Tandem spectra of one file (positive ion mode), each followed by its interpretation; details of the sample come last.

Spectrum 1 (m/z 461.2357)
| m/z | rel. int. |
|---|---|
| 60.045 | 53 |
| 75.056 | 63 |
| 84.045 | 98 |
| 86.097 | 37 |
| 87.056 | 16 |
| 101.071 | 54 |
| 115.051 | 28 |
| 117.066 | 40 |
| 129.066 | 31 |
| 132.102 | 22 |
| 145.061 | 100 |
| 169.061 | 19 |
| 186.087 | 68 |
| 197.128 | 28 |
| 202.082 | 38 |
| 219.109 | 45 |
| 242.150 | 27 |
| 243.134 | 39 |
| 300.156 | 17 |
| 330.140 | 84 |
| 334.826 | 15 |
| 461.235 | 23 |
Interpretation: C18H33N6O8+; most likely C18H32N6O8 as [M+H]+. No structure assigned. RT = 58 s.
Peak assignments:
m/z 60.045 C2H6NO+
m/z 75.056 C2H7N2O+
m/z 84.045 C4H6NO+
m/z 86.097 C5H12N+
m/z 87.056 C3H7N2O+
m/z 101.071 C4H9N2O+
m/z 115.051 C4H7N2O2+
m/z 117.066 C4H9N2O2+
m/z 129.066 C5H9N2O2+
m/z 132.102 C6H14NO2+
m/z 145.061 C5H9N2O3+
m/z 169.061 C7H9N2O3+
m/z 186.087 C7H12N3O3+
m/z 197.128 C8H15N5O+•
m/z 202.082 C7H12N3O4+
m/z 219.109 C7H15N4O4+
m/z 242.150 C9H18N6O2+•
m/z 243.134 C11H19N2O4+
m/z 300.156 C13H22N3O5+
m/z 461.235 precursor
Possible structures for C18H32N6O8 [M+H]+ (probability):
CC(C)CC(NC(=O)C(CCC(N)=O)NC(=O)CNC(=O)CNC(=O)C(N)CO)C(=O)O (in silico): 13%
other: 87%

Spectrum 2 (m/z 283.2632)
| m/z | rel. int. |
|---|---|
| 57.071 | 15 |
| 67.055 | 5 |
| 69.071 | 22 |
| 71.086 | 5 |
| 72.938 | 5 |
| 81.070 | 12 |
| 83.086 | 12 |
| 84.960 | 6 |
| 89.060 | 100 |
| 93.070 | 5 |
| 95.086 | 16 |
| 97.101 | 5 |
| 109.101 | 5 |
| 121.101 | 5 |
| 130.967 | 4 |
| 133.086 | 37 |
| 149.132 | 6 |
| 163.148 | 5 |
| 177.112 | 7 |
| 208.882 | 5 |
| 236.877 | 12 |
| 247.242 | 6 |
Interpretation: Composition C18H35O2+; not identified further. RT = 132 s.
Peak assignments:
m/z 57.071 C4H9+
m/z 67.055 C5H7+
m/z 69.071 C5H9+
m/z 71.086 C5H11+
m/z 81.070 C6H9+
m/z 83.086 C6H11+
m/z 93.070 C7H9+
m/z 95.086 C7H11+
m/z 97.101 C7H13+
m/z 109.101 C8H13+
m/z 121.101 C9H13+
m/z 149.132 C11H17+
m/z 247.242 C18H31+

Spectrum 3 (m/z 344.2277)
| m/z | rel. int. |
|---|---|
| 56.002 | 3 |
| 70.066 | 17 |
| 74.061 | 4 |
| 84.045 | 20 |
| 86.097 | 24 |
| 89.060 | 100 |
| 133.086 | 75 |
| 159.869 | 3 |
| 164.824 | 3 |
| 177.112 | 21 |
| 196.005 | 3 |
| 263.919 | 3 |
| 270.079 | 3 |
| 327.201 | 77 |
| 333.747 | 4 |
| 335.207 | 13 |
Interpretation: Composition C14H34NO8+; not identified further. RT = 167 s.
Peak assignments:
m/z 89.060 C4H9O2+
m/z 133.086 C6H13O3+
m/z 177.112 C8H17O4+
m/z 327.201 C14H31O8+

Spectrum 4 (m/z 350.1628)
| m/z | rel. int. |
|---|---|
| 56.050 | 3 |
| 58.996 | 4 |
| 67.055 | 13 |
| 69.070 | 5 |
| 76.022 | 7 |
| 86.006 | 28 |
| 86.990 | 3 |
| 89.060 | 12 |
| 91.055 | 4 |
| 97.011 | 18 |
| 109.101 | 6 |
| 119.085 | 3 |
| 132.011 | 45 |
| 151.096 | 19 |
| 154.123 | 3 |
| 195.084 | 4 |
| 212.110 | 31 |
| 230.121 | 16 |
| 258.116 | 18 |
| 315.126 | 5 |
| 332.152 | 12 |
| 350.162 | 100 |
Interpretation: C15H28NO6S+; most likely C15H27NO6S as [M+H]+. No structure assigned. Likely class: Carboxylic acids and derivatives. RT = 196 s.
Peak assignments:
m/z 56.050 C3H6N+
m/z 58.996 C2H3S+
m/z 67.055 C5H7+
m/z 69.070 C5H9+
m/z 76.022 C2H6NS+
m/z 86.006 C3H4NS+
m/z 86.990 C3H3OS+
m/z 89.060 C4H9O2+
m/z 91.055 C7H7+
m/z 97.011 C5H5S+
m/z 109.101 C8H13+
m/z 132.011 C4H6NO2S+
m/z 151.096 C6H15O4+
m/z 154.123 C9H16NO+
m/z 212.110 C11H18NOS+
m/z 258.116 C12H20NO3S+
m/z 315.126 C15H23O5S+
m/z 332.152 C15H26NO5S+
m/z 350.162 precursor
Possible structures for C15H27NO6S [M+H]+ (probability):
O=C(CCCCCCCC1NC(C(=O)O)CS1)OCC(O)CO (in silico): 22%
other: 78%

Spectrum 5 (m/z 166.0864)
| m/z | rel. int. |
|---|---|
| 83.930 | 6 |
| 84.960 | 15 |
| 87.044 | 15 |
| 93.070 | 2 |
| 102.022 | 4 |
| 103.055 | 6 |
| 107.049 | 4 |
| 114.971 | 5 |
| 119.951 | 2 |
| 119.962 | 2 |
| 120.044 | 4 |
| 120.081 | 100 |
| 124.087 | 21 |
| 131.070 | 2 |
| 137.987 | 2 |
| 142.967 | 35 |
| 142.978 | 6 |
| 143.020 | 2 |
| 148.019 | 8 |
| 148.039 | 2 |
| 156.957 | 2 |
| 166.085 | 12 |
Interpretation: Composition C9H12NO2+; not identified further. May be an in-source fragment. RT = 198 s.
Peak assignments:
m/z 87.044 C4H7O2+
m/z 103.055 C8H7+
m/z 120.081 C8H10N+
m/z 166.085 precursor

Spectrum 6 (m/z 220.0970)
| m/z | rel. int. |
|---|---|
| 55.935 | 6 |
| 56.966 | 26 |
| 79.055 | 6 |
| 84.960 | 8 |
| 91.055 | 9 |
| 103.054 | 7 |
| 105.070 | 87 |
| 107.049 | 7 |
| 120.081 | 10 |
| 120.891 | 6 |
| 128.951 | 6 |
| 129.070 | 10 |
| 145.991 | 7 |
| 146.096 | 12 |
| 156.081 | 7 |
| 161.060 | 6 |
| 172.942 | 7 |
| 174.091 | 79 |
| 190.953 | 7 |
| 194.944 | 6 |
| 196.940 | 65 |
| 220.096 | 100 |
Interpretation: Composition C12H14NO3+; not identified further. RT = 208 s.
Peak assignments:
m/z 79.055 C6H7+
m/z 91.055 C7H7+
m/z 103.054 C8H7+
m/z 105.070 C8H9+
m/z 107.049 C7H7O+
m/z 120.081 C8H10N+
m/z 129.070 C10H9+
m/z 146.096 C10H12N+
m/z 156.081 C11H10N+
m/z 161.060 C10H9O2+
m/z 174.091 C11H12NO+
m/z 220.096 precursor

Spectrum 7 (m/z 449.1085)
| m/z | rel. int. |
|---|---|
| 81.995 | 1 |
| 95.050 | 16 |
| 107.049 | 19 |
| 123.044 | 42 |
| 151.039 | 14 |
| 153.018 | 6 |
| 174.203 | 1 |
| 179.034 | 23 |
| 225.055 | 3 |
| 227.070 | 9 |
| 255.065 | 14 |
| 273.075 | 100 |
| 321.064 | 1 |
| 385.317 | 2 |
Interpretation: Composition C21H21O11+; not identified further. RT = 216 s.
Peak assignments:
m/z 95.050 C6H7O+
m/z 107.049 C7H7O+
m/z 123.044 C7H7O2+
m/z 151.039 C8H7O3+
m/z 153.018 C7H5O4+
m/z 179.034 C9H7O4+
m/z 227.070 C14H11O3+
m/z 255.065 C15H11O4+
m/z 273.075 C15H13O5+

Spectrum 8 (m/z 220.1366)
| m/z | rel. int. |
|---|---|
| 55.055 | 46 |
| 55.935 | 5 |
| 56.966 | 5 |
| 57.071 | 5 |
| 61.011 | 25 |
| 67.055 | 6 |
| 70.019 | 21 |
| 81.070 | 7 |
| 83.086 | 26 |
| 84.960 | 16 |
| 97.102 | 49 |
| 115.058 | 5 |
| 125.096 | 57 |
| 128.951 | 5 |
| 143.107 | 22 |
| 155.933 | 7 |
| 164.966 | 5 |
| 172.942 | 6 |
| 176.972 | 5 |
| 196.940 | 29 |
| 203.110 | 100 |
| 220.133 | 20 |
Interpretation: Best ion formula, uncertain: C10H22NO2S+. RT = 223 s.
Peak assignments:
m/z 55.055 C4H7+
m/z 57.071 C4H9+
m/z 61.011 C2H5S+
m/z 67.055 C5H7+
m/z 81.070 C6H9+
m/z 83.086 C6H11+
m/z 97.102 C7H13+
m/z 115.058 C6H11S+
m/z 125.096 C8H13O+
m/z 143.107 C8H15O2+
m/z 203.110 C10H19O2S+

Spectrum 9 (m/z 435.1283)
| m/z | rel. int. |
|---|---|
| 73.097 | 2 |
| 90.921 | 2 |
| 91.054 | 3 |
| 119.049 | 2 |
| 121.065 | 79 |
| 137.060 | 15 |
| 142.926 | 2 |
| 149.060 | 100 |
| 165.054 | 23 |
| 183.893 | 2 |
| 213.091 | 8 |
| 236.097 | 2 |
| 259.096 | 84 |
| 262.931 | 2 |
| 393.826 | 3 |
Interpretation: C21H23O10+; most likely C21H22O10 as [M+H]+. No structure assigned. RT = 249 s.
Peak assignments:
m/z 121.065 C8H9O+
m/z 137.060 C8H9O2+
m/z 149.060 C9H9O2+
m/z 165.054 C9H9O3+
m/z 213.091 C14H13O2+
m/z 259.096 C15H15O4+
Possible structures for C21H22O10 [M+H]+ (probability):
CC(C(=O)c1ccc(OC2OC(C(=O)O)C(O)C(O)C2O)cc1O)c1ccc(O)cc1: 23%
other: 77%

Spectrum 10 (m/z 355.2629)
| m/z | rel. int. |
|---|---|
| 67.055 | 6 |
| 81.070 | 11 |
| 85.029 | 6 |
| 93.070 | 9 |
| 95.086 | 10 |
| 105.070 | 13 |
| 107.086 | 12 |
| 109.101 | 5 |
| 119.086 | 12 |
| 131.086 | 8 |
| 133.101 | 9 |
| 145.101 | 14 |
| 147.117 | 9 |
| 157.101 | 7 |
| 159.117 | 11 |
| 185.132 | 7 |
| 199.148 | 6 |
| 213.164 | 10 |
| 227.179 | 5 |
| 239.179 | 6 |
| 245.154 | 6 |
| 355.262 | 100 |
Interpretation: Composition C24H35O2+; not identified further. RT = 332 s.
Peak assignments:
m/z 67.055 C5H7+
m/z 81.070 C6H9+
m/z 85.029 C4H5O2+
m/z 93.070 C7H9+
m/z 95.086 C7H11+
m/z 105.070 C8H9+
m/z 107.086 C8H11+
m/z 109.101 C8H13+
m/z 119.086 C9H11+
m/z 131.086 C10H11+
m/z 133.101 C10H13+
m/z 145.101 C11H13+
m/z 147.117 C11H15+
m/z 157.101 C12H13+
m/z 159.117 C12H15+
m/z 185.132 C14H17+
m/z 199.148 C15H19+
m/z 213.164 C16H21+
m/z 239.179 C18H23+
m/z 245.154 C16H21O2+
m/z 355.262 precursor

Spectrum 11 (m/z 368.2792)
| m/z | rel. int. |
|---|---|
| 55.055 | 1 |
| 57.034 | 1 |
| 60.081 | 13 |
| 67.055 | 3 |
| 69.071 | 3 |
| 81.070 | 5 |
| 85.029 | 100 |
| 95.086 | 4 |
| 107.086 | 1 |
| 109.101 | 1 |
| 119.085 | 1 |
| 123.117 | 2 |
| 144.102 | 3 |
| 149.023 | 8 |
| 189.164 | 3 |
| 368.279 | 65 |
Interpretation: Composition C21H38NO4+; not identified further. Likely class: Fatty Acyls. RT = 334 s.
Peak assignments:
m/z 60.081 C3H10N+
m/z 81.070 C6H9+
m/z 85.029 C4H5O2+
m/z 149.023 C8H5O3+
m/z 368.279 precursor

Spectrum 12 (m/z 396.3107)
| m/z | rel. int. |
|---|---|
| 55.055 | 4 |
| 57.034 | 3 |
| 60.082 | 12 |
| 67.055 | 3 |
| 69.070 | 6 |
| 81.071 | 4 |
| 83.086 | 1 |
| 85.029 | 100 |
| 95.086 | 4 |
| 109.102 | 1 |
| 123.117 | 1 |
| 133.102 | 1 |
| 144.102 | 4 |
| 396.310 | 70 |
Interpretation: Composition C23H42NO4+; not identified further. RT = 360 s.
Peak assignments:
m/z 55.055 C4H7+
m/z 60.082 C3H10N+
m/z 69.070 C5H9+
m/z 85.029 C4H5O2+
m/z 396.310 precursor

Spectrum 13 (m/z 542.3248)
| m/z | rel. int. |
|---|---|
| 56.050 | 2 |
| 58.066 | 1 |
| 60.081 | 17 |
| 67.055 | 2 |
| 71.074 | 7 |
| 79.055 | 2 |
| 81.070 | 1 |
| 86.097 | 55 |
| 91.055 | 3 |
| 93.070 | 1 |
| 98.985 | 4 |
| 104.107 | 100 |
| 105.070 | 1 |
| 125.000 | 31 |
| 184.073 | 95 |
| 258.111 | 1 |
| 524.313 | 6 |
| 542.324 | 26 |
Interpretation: Lipid: LPC 20:5 (C28H48NO7P, [M+H]+). RT = 368 s.
Peak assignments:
m/z 60.081 C3H10N+
m/z 86.097 C5H12N+
m/z 98.985 H4O4P+
m/z 104.107 C5H14NO+
m/z 125.000 C2H6O4P+
m/z 184.073 C5H15NO4P+
m/z 524.313 C28H47NO6P+
m/z 542.324 precursor

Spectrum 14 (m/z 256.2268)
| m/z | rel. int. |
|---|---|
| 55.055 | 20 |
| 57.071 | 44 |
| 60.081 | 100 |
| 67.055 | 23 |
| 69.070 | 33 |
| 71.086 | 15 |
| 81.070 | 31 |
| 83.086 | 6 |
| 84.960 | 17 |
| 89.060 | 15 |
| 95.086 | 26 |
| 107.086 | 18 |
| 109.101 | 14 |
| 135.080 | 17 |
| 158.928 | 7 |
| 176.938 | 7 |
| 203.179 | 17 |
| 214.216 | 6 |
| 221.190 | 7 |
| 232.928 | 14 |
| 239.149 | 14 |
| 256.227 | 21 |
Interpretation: Composition C15H30NO2+; not identified further. RT = 371 s.
Peak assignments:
m/z 55.055 C4H7+
m/z 57.071 C4H9+
m/z 67.055 C5H7+
m/z 69.070 C5H9+
m/z 71.086 C5H11+
m/z 81.070 C6H9+
m/z 83.086 C6H11+
m/z 95.086 C7H11+
m/z 107.086 C8H11+
m/z 109.101 C8H13+
m/z 135.080 C9H11O+
m/z 203.179 C15H23+
m/z 256.227 precursor

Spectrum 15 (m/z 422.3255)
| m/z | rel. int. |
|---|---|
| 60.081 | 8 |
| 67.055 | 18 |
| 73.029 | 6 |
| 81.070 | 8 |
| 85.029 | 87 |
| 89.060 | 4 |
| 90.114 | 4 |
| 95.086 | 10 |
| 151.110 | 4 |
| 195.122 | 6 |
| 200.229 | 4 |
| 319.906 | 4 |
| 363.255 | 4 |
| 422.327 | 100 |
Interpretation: CAR 18:3, C25H43NO4, [M+H]+; acylcarnitine by its class-specific fragments. RT = 373 s.
Peak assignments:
m/z 60.081 C3H10N+
m/z 67.055 C5H7+
m/z 73.029 C3H5O2+
m/z 81.070 C6H9+
m/z 85.029 C4H5O2+
m/z 95.086 C7H11+
m/z 363.255 C22H35O4+
m/z 422.327 precursor

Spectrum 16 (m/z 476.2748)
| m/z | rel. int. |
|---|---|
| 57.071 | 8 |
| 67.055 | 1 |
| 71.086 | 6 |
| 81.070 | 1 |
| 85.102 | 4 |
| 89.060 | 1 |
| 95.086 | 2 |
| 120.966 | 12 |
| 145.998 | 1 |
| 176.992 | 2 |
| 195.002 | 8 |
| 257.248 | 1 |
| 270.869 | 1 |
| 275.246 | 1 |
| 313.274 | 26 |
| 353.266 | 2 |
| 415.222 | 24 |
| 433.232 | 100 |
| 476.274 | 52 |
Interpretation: [M+Na]+ of LPE 16:0, C21H44NO7P; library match, given at the level the spectrum supports. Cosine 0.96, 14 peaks. RT = 390 s.
Peak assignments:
m/z 57.071 C4H9+
m/z 67.055 C5H7+
m/z 71.086 C5H11+
m/z 81.070 C6H9+
m/z 85.102 C6H13+
m/z 95.086 C7H11+
m/z 145.998 C2H6NNaO3P+
m/z 176.992 C3H7NaO5P+
m/z 313.274 C19H37O3+
m/z 353.266 C19H38NaO4+
m/z 415.222 C19H37NaO6P+
m/z 476.274 precursor

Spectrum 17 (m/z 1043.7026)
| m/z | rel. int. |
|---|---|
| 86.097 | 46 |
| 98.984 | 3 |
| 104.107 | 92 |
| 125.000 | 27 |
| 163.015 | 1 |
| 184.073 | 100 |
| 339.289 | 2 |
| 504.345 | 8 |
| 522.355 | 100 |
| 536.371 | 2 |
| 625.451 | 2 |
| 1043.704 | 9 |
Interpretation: Composition C52H105N2O14P2+; not identified further. RT = 404 s.
Peak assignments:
m/z 86.097 C5H12N+
m/z 104.107 C5H14NO+
m/z 125.000 C2H6O4P+
m/z 184.073 C5H15NO4P+
m/z 504.345 C26H51NO6P+
m/z 1043.704 precursor

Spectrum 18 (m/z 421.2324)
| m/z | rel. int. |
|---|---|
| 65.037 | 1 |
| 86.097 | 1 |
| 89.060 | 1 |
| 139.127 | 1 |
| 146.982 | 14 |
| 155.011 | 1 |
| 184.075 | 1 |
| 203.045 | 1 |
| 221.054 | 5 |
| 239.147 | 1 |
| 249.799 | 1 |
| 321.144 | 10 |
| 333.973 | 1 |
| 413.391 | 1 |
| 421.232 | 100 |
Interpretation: C18H39NaO7P+; most likely C18H39O7P as [M+Na]+. No structure assigned. RT = 421 s.
Peak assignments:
m/z 89.060 C4H9O2+
m/z 146.982 C2H5NaO4P+
m/z 203.045 C6H13NaO4P+
m/z 321.144 C12H27NaO6P+
m/z 421.232 precursor
Possible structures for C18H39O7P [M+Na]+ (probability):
Tri(butoxyethyl)phosphate, CCCCOCCOP(=O)(OCCOCCCC)OCCOCCCC: 17%
other: 83%

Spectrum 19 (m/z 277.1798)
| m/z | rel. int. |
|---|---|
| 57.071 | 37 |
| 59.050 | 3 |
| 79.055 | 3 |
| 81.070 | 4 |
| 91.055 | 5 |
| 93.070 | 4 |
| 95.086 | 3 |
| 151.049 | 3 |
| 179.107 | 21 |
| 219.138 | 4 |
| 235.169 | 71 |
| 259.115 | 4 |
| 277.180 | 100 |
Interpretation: Composition C17H25O3+; not identified further. RT = 423 s.
Peak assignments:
m/z 57.071 C4H9+
m/z 59.050 C3H7O+
m/z 81.070 C6H9+
m/z 91.055 C7H7+
m/z 93.070 C7H9+
m/z 179.107 C11H15O2+
m/z 219.138 C14H19O2+
m/z 235.169 C15H23O2+
m/z 277.180 precursor

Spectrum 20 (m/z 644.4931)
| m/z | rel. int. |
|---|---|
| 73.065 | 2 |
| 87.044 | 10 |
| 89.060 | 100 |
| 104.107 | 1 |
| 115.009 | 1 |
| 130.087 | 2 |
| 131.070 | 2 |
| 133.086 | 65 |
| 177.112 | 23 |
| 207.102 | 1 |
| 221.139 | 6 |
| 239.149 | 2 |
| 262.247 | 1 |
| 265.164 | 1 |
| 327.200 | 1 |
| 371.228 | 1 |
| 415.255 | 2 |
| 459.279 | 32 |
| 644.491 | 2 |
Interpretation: C32H70NO11+; most likely C32H66O11 as [M+NH4]+. No structure assigned. RT = 440 s.
Peak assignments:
m/z 87.044 C4H7O2+
m/z 89.060 C4H9O2+
m/z 133.086 C6H13O3+
m/z 177.112 C8H17O4+
m/z 221.139 C10H21O5+
m/z 459.279 C20H43O11+
m/z 644.491 precursor
Possible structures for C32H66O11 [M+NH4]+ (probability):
CCCCCCCCCCCCOCCOCCOCCOCCOCCOCCOCCOCCOCCOCCO: 37%
CC(C)CC(C)CC(CC(C)C)OCCOCCOCCOCCOCCOCCOCCOCCOCCOCCO: 6%
CCCCCCCCCCC(C)OCCOCCOCCOCCOCCOCCOCCOCCOCCOCCO (in silico): 4%
other: 53%

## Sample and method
Instrument: Q Exactive
Preparation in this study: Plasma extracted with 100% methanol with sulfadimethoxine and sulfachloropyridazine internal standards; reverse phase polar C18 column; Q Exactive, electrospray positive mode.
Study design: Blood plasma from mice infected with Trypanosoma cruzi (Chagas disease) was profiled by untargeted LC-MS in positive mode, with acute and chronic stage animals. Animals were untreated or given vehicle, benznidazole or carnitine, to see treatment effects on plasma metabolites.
Method: polar C18, positive mode, Q Exactive
Run type: pooled QC
Data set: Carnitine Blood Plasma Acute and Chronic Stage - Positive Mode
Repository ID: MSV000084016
